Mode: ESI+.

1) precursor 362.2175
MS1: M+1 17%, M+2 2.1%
{"peaks": [[55.0548, 14, "C4H7+"], [57.0340, 13, "C3H5O+"], [57.9354, 5], [59.0497, 15, "C3H7O+"], [67.0547, 13, "C5H7+"], [69.0339, 8, "C4H5O+"], [69.0703, 15, "C5H9+"], [71.0497, 19, "C4H7O+"], [73.0654, 16, "C4H9O+"], [75.0446, 5, "C3H7O2+"], [79.0545, 6, "C6H7+"], [85.0651, 17, "C5H9O+"], [91.0545, 6, "C7H7+"], [93.0701, 7, "C7H9+"], [95.0493, 10, "C6H7O+"], [95.0860, 10, "C7H11+"], [97.0652, 59, "C6H9O+"], [99.0445, 100, "C5H7O2+"], [101.0601, 22, "C5H9O2+"], [109.1011, 5, "C8H13+"], [111.0807, 19, "C7H11O+"], [113.0600, 25, "C6H9O2+"], [115.0753, 14, "C6H11O2+"], [123.0808, 17, "C8H11O+"], [131.0706, 10, "C6H11O3+"], [157.0861, 31, "C8H13O3+"], [338.8029, 10], [362.2159, 8, "precursor"]]}
C17H32NO7+; most likely C17H28O7 as [M+NH4]+. No structure assigned. Estimated probability 0.83. Eluted at 22 s. CE 57.

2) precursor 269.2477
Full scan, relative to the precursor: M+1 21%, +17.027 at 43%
{"peaks": [[55.0549, 42, "C4H7+"], [67.0548, 38, "C5H7+"], [69.0704, 93, "C5H9+"], [79.0547, 17, "C6H7+"], [81.0704, 46, "C6H9+"], [83.0861, 34, "C6H11+"], [85.0653, 16, "C5H9O+"], [91.0546, 14, "C7H7+"], [93.0702, 14, "C7H9+"], [95.0860, 57, "C7H11+"], [97.1014, 17, "C7H13+"], [105.0704, 12, "C8H9+"], [107.0859, 24, "C8H11+"], [109.1015, 100, "C8H13+"], [111.1171, 23, "C8H15+"], [121.1014, 27, "C9H13+"], [123.0809, 20, "C8H11O+"], [123.1170, 62, "C9H15+"], [127.1119, 22, "C8H15O+"], [135.1171, 18, "C10H15+"], [137.1326, 36, "C10H17+"], [149.1327, 19], [151.1483, 11, "C11H19+"], [163.1483, 16], [191.1794, 30, "C14H23+ (C3H10O2 lost)"], [233.2264, 31, "C17H29+ (2 H2O lost)"], [251.2012, 14], [269.2473, 46, "precursor"]]}
C17H33O2+; most likely C17H32O2 as [M+H]+. No structure assigned. Estimated probability 0.84. Eluted at 22 s. CE 57.
Ranked candidates for C17H32O2 [M+H]+: CC(O)CC1C(C)(O)CCC2C(C)(C)CCCC21C (16%) | something else (84%)

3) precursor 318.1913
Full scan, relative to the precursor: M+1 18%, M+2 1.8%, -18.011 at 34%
{"peaks": [[55.0548, 41, "C4H7+"], [57.0341, 20, "C3H5O+"], [59.0497, 19, "C3H7O+"], [67.0547, 23, "C5H7+"], [69.0705, 45, "C5H9+"], [71.0496, 17, "C4H7O+"], [73.0654, 15, "C4H9O+"], [79.0548, 20, "C6H7+"], [81.0704, 30, "C6H9+"], [83.0860, 25, "C6H11+"], [85.0651, 18, "C5H9O+"], [91.0547, 16, "C7H7+"], [95.0495, 40, "C6H7O+"], [95.0861, 33, "C7H11+"], [97.0652, 76, "C6H9O+"], [99.0445, 68, "C5H7O2+"], [99.0807, 26, "C6H11O+"], [101.0601, 27, "C5H9O2+"], [109.0653, 23, "C7H9O+"], [109.1015, 27, "C8H13+"], [111.0806, 38, "C7H11O+"], [113.0599, 100, "C6H9O2+"], [115.0754, 25, "C6H11O2+"], [121.1013, 22, "C9H13+"], [123.0806, 54, "C8H11O+"], [141.0913, 20, "C8H13O2+"], [157.0860, 20, "C8H13O3+"], [318.1914, 15, "precursor"]]}
The ion is C15H28NO6+. Estimated probability 0.96. Eluted at 23 s. CE 57.

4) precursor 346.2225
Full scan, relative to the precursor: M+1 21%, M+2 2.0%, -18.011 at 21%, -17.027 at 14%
{"peaks": [[55.0549, 38, "C4H7+"], [67.0547, 40, "C5H7+"], [69.0704, 45, "C5H9+"], [71.0496, 20, "C4H7O+"], [79.0546, 26, "C6H7+"], [81.0702, 44, "C6H9+"], [83.0861, 31, "C6H11+"], [91.0549, 29, "C7H7+"], [93.0703, 26, "C7H9+"], [95.0493, 28, "C6H7O+"], [95.0860, 47, "C7H11+"], [97.0652, 100, "C6H9O+"], [99.0445, 77, "C5H7O2+"], [101.0601, 45, "C5H9O2+"], [107.0859, 28, "C8H11+"], [109.0650, 36, "C7H9O+"], [109.1016, 35, "C8H13+"], [111.0442, 20, "C6H7O2+"], [111.0808, 46, "C7H11O+"], [113.0601, 82, "C6H9O2+"], [115.0757, 25, "C6H11O2+"], [121.1016, 29, "C9H13+"], [123.0804, 47, "C8H11O+"], [123.1169, 22, "C9H15+"], [125.0965, 30, "C8H13O+"], [137.0963, 22, "C9H13O+"], [157.0862, 23, "C8H13O3+"], [295.1898, 24]]}
The ion is C17H32NO6+. Estimated probability 0.97. Eluted at 23 s. CE 57.

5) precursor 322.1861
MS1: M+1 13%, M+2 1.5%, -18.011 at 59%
{"peaks": [[53.0390, 14, "C4H5+"], [55.0549, 71, "C4H7+"], [57.0340, 53, "C3H5O+"], [59.0499, 24, "C3H7O+"], [67.0549, 18, "C5H7+"], [69.0339, 43, "C4H5O+"], [71.0498, 23, "C4H7O+"], [73.0652, 19, "C4H9O+"], [75.0446, 20, "C3H7O2+"], [79.0547, 16, "C6H7+"], [83.0495, 31, "C5H7O+"], [85.0652, 36, "C5H9O+"], [93.0705, 19, "C7H9+"], [95.0497, 27, "C6H7O+"], [95.0858, 33, "C7H11+"], [97.0652, 68, "C6H9O+"], [99.0444, 87, "C5H7O2+"], [101.0596, 27, "C5H9O2+"], [111.0729, 16], [111.0805, 100, "C7H11O+"], [113.0599, 52, "C6H9O2+"], [137.0957, 16, "C9H13O+"]]}
The ion is C14H28NO7+. Estimated probability 0.97. Eluted at 24 s. CE 57.

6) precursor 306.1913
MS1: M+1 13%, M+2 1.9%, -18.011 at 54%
{"peaks": [[55.0549, 8, "C4H7+"], [57.0340, 5, "C3H5O+"], [59.0498, 13, "C3H7O+"], [67.0548, 13, "C5H7+"], [69.0341, 4], [69.0704, 13, "C5H9+"], [71.0498, 12, "C4H7O+"], [73.0654, 7, "C4H9O+"], [75.0447, 4], [79.0547, 11, "C6H7+"], [80.9019, 4], [81.0704, 7, "C6H9+"], [83.0499, 3], [85.0288, 4, "C4H5O2+"], [85.0651, 5, "C5H9O+"], [91.0548, 6, "C7H7+"], [95.0494, 9, "C6H7O+"], [95.0859, 6, "C7H11+"], [97.0654, 38, "C6H9O+"], [99.0447, 12, "C5H7O2+"], [99.0807, 4], [101.0602, 17, "C5H9O2+"], [111.0811, 20, "C7H11O+"], [113.0601, 100, "C6H9O2+"], [115.0758, 6, "C6H11O2+"], [121.9926, 3], [123.0809, 7, "C8H11O+"]]}
Tentative composition C14H28NO6+. Estimated probability 0.80. Eluted at 24 s. CE 57.

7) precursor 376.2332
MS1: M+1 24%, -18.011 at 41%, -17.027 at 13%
{"peaks": [[55.0548, 24, "C4H7+"], [57.0705, 17, "C4H9+"], [59.0498, 22, "C3H7O+"], [67.0547, 33, "C5H7+"], [69.0704, 29, "C5H9+"], [79.0547, 32, "C6H7+"], [81.0703, 32, "C6H9+"], [91.0546, 23, "C7H7+"], [93.0705, 25, "C7H9+"], [95.0495, 32, "C6H7O+"], [95.0860, 39, "C7H11+"], [97.0652, 100, "C6H9O+"], [99.0446, 94, "C5H7O2+"], [99.0806, 25, "C6H11O+"], [101.0602, 33, "C5H9O2+"], [109.0654, 35, "C7H9O+"], [109.1014, 23, "C8H13+"], [111.0440, 27, "C6H7O2+"], [111.0807, 29, "C7H11O+"], [113.0600, 87, "C6H9O2+"], [115.0757, 35, "C6H11O2+"], [121.1013, 16, "C9H13+"], [123.0807, 46, "C8H11O+"], [125.0600, 22, "C7H9O2+"], [127.0754, 17, "C7H11O2+"], [157.0861, 43, "C8H13O3+"], [169.0862, 22, "C9H13O3+"], [341.3069, 19]]}
C18H34NO7+; most likely C18H30O7 as [M+NH4]+. No structure assigned. Estimated probability 0.92. Eluted at 24 s. CE 57.

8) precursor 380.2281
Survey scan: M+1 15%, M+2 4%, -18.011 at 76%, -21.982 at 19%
{"peaks": [[55.0548, 35, "C4H7+"], [55.9350, 17], [57.0341, 24, "C3H5O+"], [59.0497, 26, "C3H7O+"], [67.0548, 22, "C5H7+"], [69.0704, 23, "C5H9+"], [70.9583, 14], [71.0497, 22, "C4H7O+"], [72.9376, 25], [73.0653, 19, "C4H9O+"], [79.0547, 24, "C6H7+"], [81.0705, 14, "C6H9+"], [91.0547, 19, "C7H7+"], [95.0495, 19, "C6H7O+"], [95.0858, 26, "C7H11+"], [97.0652, 100, "C6H9O+"], [99.0445, 81, "C5H7O2+"], [99.0810, 20, "C6H11O+"], [101.0599, 52, "C5H9O2+"], [111.0807, 24, "C7H11O+"], [113.0598, 54, "C6H9O2+"], [115.0757, 20, "C6H11O2+"], [123.0807, 38, "C8H11O+"], [157.0859, 26, "C8H13O3+"], [339.1264, 16], [357.2114, 49], [363.3119, 19], [375.2202, 27]]}
C17H34NO8+; most likely C17H30O8 as [M+NH4]+. No structure assigned. Estimated probability 0.93. Eluted at 24 s. CE 57.

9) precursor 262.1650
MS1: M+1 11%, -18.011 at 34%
{"peaks": [[55.0550, 9, "C4H7+"], [57.0340, 17, "C3H5O+"], [59.0497, 10, "C3H7O+"], [71.0496, 12, "C4H7O+"], [79.0547, 13, "C6H7+"], [81.0704, 18, "C6H9+"], [85.0653, 12, "C5H9O+"], [91.0549, 11, "C7H7+"], [95.0862, 15, "C7H11+"], [97.0650, 28, "C6H9O+"], [99.0808, 92, "C6H11O+"], [101.0601, 9, "C5H9O2+"], [107.0859, 9, "C8H11+"], [109.0652, 14, "C7H9O+"], [109.1016, 9, "C8H13+"], [111.0809, 11, "C7H11O+"], [113.0600, 45, "C6H9O2+"], [121.1013, 19, "C9H13+"], [123.1171, 9, "C9H15+"], [125.0600, 10, "C7H9O2+"], [125.0960, 11, "C8H13O+"], [127.0756, 100, "C7H11O2+"], [139.1120, 14, "C9H15O+"], [167.0713, 11, "C9H11O3+ (C3H13NO2 lost)"], [167.1071, 33, "C10H15O2+ (C2H9NO3 lost)"], [185.1178, 29, "C10H17O3+ (C2H7NO2 lost)"], [227.1279, 24, "C12H19O4+ (H2O + NH3 lost)"], [245.1380, 11]]}
The ion is C12H24NO5+. Estimated probability 1.00. Eluted at 24 s. CE 57.

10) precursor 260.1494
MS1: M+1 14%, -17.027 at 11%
{"peaks": [[67.0548, 46, "C5H7+"], [79.0547, 22, "C6H7+"], [81.0704, 31, "C6H9+"], [91.0548, 24, "C7H7+"], [95.0859, 77, "C7H11+"], [97.0651, 100, "C6H9O+"], [99.0445, 35, "C5H7O2+"], [109.0650, 63, "C7H9O+"], [109.1015, 96, "C8H13+"], [111.0446, 22, "C6H7O2+"], [115.0759, 19, "C6H11O2+"], [119.0857, 21, "C9H11+"], [123.0805, 46, "C8H11O+"], [137.0962, 93, "C9H13O+"], [139.0752, 25, "C8H11O2+"], [147.0808, 21, "C10H11O+"], [155.1070, 36, "C9H15O2+"], [165.0911, 60, "C10H13O2+ (C2H9NO3 lost)"], [169.0860, 90, "C9H13O3+ (C3H9NO2 lost)"], [179.1066, 61, "C11H15O2+ (CH7NO3 lost)"], [183.1015, 51, "C10H15O3+ (C2H7NO2 lost)"], [185.0805, 27], [197.1168, 28], [207.1018, 22, "C12H15O3+ (2 H2O + NH3 lost)"], [225.1122, 79, "C12H17O4+ (H2O + NH3 lost)"], [243.1232, 38, "C12H19O5+ (NH3 lost)"], [243.1587, 38], [260.1491, 42, "precursor"]]}
The ion is C12H22NO5+. Estimated probability 1.00. Eluted at 25 s. CE 57.

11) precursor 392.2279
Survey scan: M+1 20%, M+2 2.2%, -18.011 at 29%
{"peaks": [[55.0548, 20, "C4H7+"], [57.0340, 14, "C3H5O+"], [59.0496, 22, "C3H7O+"], [67.0547, 21, "C5H7+"], [69.0702, 19, "C5H9+"], [71.0494, 13, "C4H7O+"], [79.0545, 18, "C6H7+"], [81.0702, 20, "C6H9+"], [83.0494, 14, "C5H7O+"], [91.0546, 13, "C7H7+"], [93.0698, 15, "C7H9+"], [95.0493, 20, "C6H7O+"], [95.0859, 24, "C7H11+"], [97.0652, 100, "C6H9O+"], [99.0444, 55, "C5H7O2+"], [101.0601, 47, "C5H9O2+"], [107.0857, 14, "C8H11+"], [109.0650, 35, "C7H9O+"], [111.0444, 13, "C6H7O2+"], [111.0809, 27, "C7H11O+"], [113.0600, 58, "C6H9O2+"], [115.0756, 37, "C6H11O2+"], [121.1013, 18, "C9H13+"], [123.0807, 42, "C8H11O+"], [125.0598, 16, "C7H9O2+"], [139.0748, 15], [157.0855, 21, "C8H13O3+"], [169.0860, 25, "C9H13O3+"]]}
C18H34NO8+; most likely C18H30O8 as [M+NH4]+. No structure assigned. Estimated probability 0.96. Eluted at 25 s. CE 57.
Ranked candidates for C18H30O8 [M+NH4]+: CC(OCC1CO1)C(OCC1CO1)C(OCC1CO1)C(C)OCC1CO1 (7%) | C(OCC(COCC1CO1)C(COCC1CO1)COCC1CO1)C1CO1 (4%) | something else (89%)

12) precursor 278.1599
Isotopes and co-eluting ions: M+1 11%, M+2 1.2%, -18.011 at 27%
{"peaks": [[55.0548, 11, "C4H7+"], [57.0341, 7, "C3H5O+"], [59.0499, 6, "C3H7O+"], [67.0547, 4], [69.0704, 15, "C5H9+"], [73.0652, 4], [79.0546, 10, "C6H7+"], [81.0706, 5, "C6H9+"], [85.0288, 3], [95.0494, 4], [95.0858, 4, "C7H11+"], [97.0651, 100, "C6H9O+"], [99.0442, 3], [101.0600, 15, "C5H9O2+"], [109.0650, 9, "C7H9O+"], [109.1016, 2], [111.0444, 5, "C6H7O2+"], [115.0756, 93, "C6H11O2+"], [123.0807, 11, "C8H11O+"], [125.0599, 32, "C7H9O2+"], [143.0706, 15, "C7H11O3+"], [155.1070, 3], [165.0905, 7], [169.0855, 6, "C9H13O3+"], [181.1221, 3], [183.1017, 4], [215.1275, 8, "C11H19O4+ (CH5NO2 lost)"], [243.1230, 8, "C12H19O5+ (H2O + NH3 lost)"]]}
C12H24NO6+; most likely C12H20O6 as [M+NH4]+. No structure assigned. Estimated probability 0.91. Eluted at 26 s. CE 57.

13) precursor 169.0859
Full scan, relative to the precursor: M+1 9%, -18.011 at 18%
{"peaks": [[53.0392, 5, "C4H5+"], [65.0390, 2], [67.0549, 5, "C5H7+"], [69.0340, 3], [79.0547, 19, "C6H7+ (C3H6O3 lost)"], [81.0703, 54, "C6H9+ (C3H4O3 lost)"], [95.0494, 4, "C6H7O+ (C3H6O2 lost)"], [95.0859, 6, "C7H11+ (C2H2O3 lost)"], [99.0808, 4, "C6H11O+ (C3H2O2 lost)"], [109.0651, 100, "C7H9O+ (C2H4O2 lost)"], [111.0443, 17, "C6H7O2+ (C3H6O lost)"], [123.0806, 56, "C8H11O+ (CH2O2 lost)"], [123.1172, 2], [127.0755, 8, "C7H11O2+ (C2H2O lost)"], [141.0910, 3], [151.0755, 3], [169.0860, 14, "precursor"]]}
The ion is C9H13O3+. Estimated probability 1.00. Co-elutes with scan 7, which gives this ion as a fragment: possibly formed in the source. Eluted at 26 s. CE 57.

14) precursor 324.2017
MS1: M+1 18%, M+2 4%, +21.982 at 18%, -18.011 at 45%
{"peaks": [[55.0548, 33, "C4H7+"], [57.0339, 11, "C3H5O+"], [59.0496, 42, "C3H7O+"], [62.9427, 10], [67.0548, 17, "C5H7+"], [69.0339, 13, "C4H5O+"], [69.0705, 19, "C5H9+"], [71.0497, 14, "C4H7O+"], [73.0651, 16, "C4H9O+"], [79.0546, 18, "C6H7+"], [83.0488, 11, "C5H7O+"], [93.0701, 12, "C7H9+"], [95.0494, 14, "C6H7O+"], [95.0860, 64, "C7H11+"], [97.0651, 100, "C6H9O+"], [99.0443, 38, "C5H7O2+"], [99.0802, 14, "C6H11O+"], [101.0601, 68, "C5H9O2+"], [111.0804, 26, "C7H11O+"], [112.9082, 10], [113.0597, 40, "C6H9O2+"], [123.0803, 25, "C8H11O+"], [125.0602, 21, "C7H9O2+"], [131.0706, 85, "C6H11O3+"], [135.8934, 12], [137.0961, 31, "C9H13O+"], [201.8865, 10], [289.1645, 20]]}
C14H30NO7+; most likely C14H26O7 as [M+NH4]+. No structure assigned. Estimated probability 0.91. Eluted at 26 s. CE 57.

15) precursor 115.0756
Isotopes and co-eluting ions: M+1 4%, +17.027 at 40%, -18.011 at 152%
{"peaks": [[55.0549, 16, "C4H7+ (C2H4O2 lost)"], [57.0341, 32, "C3H5O+ (C3H6O lost)"], [59.0497, 11, "C3H7O+ (C3H4O lost)"], [69.0705, 19, "C5H9+ (CH2O2 lost)"], [70.0656, 5], [73.0654, 5, "C4H9O+ (C2H2O lost)"], [74.0971, 6], [75.0446, 19, "C3H7O2+ (C3H4 lost)"], [79.0547, 6, "C6H7+ (2 H2O lost)"], [97.0652, 100, "C6H9O+ (H2O lost)"], [115.0756, 21, "precursor"]]}
The ion is C6H11O2+. Estimated probability 1.00. Eluted at 26 s. CE 57.

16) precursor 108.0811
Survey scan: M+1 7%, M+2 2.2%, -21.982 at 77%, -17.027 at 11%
{"peaks": [[65.0391, 3, "C5H5+ (C2H5N lost)"], [67.0548, 4, "C5H7+ (C2H3N lost)"], [79.0547, 1, "C6H7+ (CH3N lost)"], [80.0499, 2, "C5H6N+ (C2H4 lost)"], [81.0451, 1], [92.0499, 2, "C6H6N+ (CH4 lost)"], [93.0577, 3, "C6H7N+•"], [106.0662, 1], [108.0811, 100, "precursor"]]}
The ion is C7H10N+. Likely class: Pyridines and derivatives. Estimated probability 1.00. Eluted at 28 s. CE 57.

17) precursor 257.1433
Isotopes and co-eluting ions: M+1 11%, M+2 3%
{"peaks": [[57.0705, 5, "C4H9+"], [59.9908, 9, "CH2NS+"], [69.0088, 4, "C2HN2O+"], [71.0859, 3, "C5H11+"], [84.9857, 5, "C2HN2S+"], [85.9698, 8, "C2NOS+"], [86.0353, 15], [102.0123, 25], [102.9964, 17, "C2H3N2OS+"], [145.0179, 58], [257.1429, 100, "precursor"]]}
C11H21N4OS+; most likely C11H20N4OS as [M+H]+. No structure assigned. Estimated probability 0.99. Eluted at 33 s. CE 57.
Ranked candidates for C11H20N4OS [M+H]+: CCCCCCCCSc1nc(N)[nH]c(=O)n1 (in silico) (10%) | CCCCCCCCOc1nc(=S)nc(N)[nH]1 (in silico) (4%) | something else (86%)

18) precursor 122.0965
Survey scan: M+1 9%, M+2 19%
{"peaks": [[53.0391, 2, "C4H5+ (C4H7N lost)"], [79.0547, 8, "C6H7+ (C2H5N lost)"], [81.0702, 2, "C6H9+ (C2H3N lost)"], [95.0496, 1], [106.0651, 2, "C7H8N+ (CH4 lost)"], [107.0731, 3, "C7H9N+•"], [120.0807, 1], [122.0965, 100, "precursor"]]}
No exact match. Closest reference: 3,5-Dimethylpyridine, Cc1cncc(C)c1 ([M+H]+ 108.0808), shifted by +14.0157 (+CH2). Formula C8H11N, [M+H]+. Most simply one more CH2 (methylated form or homolog), position undetermined. The link is tentative. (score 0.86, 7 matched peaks). Eluted at 45 s. CE 57.

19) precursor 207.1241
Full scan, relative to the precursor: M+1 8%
{"peaks": [[66.0346, 5, "C4H4N+"], [83.0608, 40, "C4H7N2+"], [96.8550, 4], [98.0025, 3], [124.0871, 28, "C6H10N3+ (C4H5NO lost)"], [148.0875, 13, "C8H10N3+ (C2H5NO lost)"], [165.0782, 10, "C7H9N4O+ (C3H6 lost)"], [165.1137, 100, "C8H13N4+ (C2H2O lost)"], [166.0980, 15, "C8H12N3O+ (C2H3N lost)"], [207.1245, 30, "precursor"]]}
C10H15N4O+; most likely C10H14N4O as [M+H]+. No structure assigned. Estimated probability 0.80. Eluted at 90 s. CE 57.

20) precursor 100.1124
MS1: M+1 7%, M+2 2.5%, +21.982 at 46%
{"peaks": [[55.0548, 77, "C4H7+ (C2H7N lost)"], [56.0501, 4, "C3H6N+ (C3H8 lost)"], [58.0292, 21], [58.0657, 7, "C3H8N+ (C3H6 lost)"], [64.9492, 2], [69.0340, 9], [72.0813, 2], [82.0654, 7], [83.0860, 100, "C6H11+ (NH3 lost)"], [91.0946, 3], [100.1124, 25, "precursor"]]}
The ion is C6H14N+. Likely class: Organonitrogen compounds. Estimated probability 1.00. Eluted at 106 s. CE 57.

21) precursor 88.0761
{"peaks": [[56.0655, 17], [58.0658, 20, "C3H8N+ (CH2O lost)"], [60.0813, 19, "C3H10N+ (CO lost)"], [66.9139, 17], [70.0656, 65, "C4H8N+ (H2O lost)"], [88.0761, 100, "precursor"]]}
The ion is C4H10NO+. Estimated probability 0.92. Eluted at 113 s. CE 57.
Ranked candidates for C4H9NO [M+H]+: Morpholine, C1COCCN1 (34%) | 2-(1-Aziridinyl)ethanol, OCCN1CC1 (5%) | something else (61%)

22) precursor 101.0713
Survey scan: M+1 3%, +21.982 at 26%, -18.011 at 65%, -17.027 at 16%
{"peaks": [[56.0501, 11, "C3H6N+ (CH3NO lost)"], [83.0608, 16, "C4H7N2+ (H2O lost)"], [84.0448, 33, "C4H6NO+ (NH3 lost)"], [85.9049, 3], [101.0714, 100, "precursor"]]}
The ion is C4H9N2O+. Estimated probability 1.00. Eluted at 123 s. CE 57.

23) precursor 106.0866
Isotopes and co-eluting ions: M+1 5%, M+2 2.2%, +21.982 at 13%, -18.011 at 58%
{"peaks": [[51.0352, 2], [58.0658, 100, "C3H8N+ (CH4O2 lost)"], [60.0449, 7, "C2H6NO+ (C2H6O lost)"], [64.9274, 3], [88.0757, 5, "C4H10NO+ (H2O lost)"], [88.9180, 2], [89.0837, 6], [106.0866, 48, "precursor"]]}
C4H12NO2+; most likely C4H11NO2 as [M+H]+. No structure assigned. Estimated probability 0.92. Eluted at 125 s. CE 57.
Ranked candidates for C4H11NO2 [M+H]+: 2-hydroxy-N,N-dimethylethanamine oxide, C[N+](C)([O-])CCO (49%) | something else (51%)

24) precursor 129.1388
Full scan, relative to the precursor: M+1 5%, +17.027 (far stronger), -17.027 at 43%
{"peaks": [[55.9350, 12], [58.0657, 9, "C3H8N+ (C4H9N lost)"], [66.9587, 7], [84.0812, 81, "C5H10N+ (C2H7N lost)"], [87.8899, 7], [98.9300, 9], [112.1123, 100, "C7H14N+ (NH3 lost)"], [124.9101, 7], [129.1391, 29, "precursor"]]}
The ion is C7H17N2+. Likely class: Organonitrogen compounds. Estimated probability 1.00. Eluted at 184 s. CE 57.
Ranked candidates for C7H16N2 [M+H]+: 3-pyrrolidin-1-ylpropan-1-amine, NCCCN1CCCC1 (38%) | something else (62%)

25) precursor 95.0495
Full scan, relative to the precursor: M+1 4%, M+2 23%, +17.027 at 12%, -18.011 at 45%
{"peaks": [[53.0392, 10, "C4H5+ (C2H2O lost)"], [56.0257, 4], [67.0548, 7, "C5H7+ (CO lost)"], [77.0393, 6, "C6H5+ (H2O lost)"], [95.0495, 100, "precursor"]]}
The ion is C6H7O+. May be an in-source fragment. Estimated probability 1.00. Eluted at 199 s. CE 57.

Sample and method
Acquired on: Thermo Q Exactive HF hybrid Orbitrap
Run type: blank
Title: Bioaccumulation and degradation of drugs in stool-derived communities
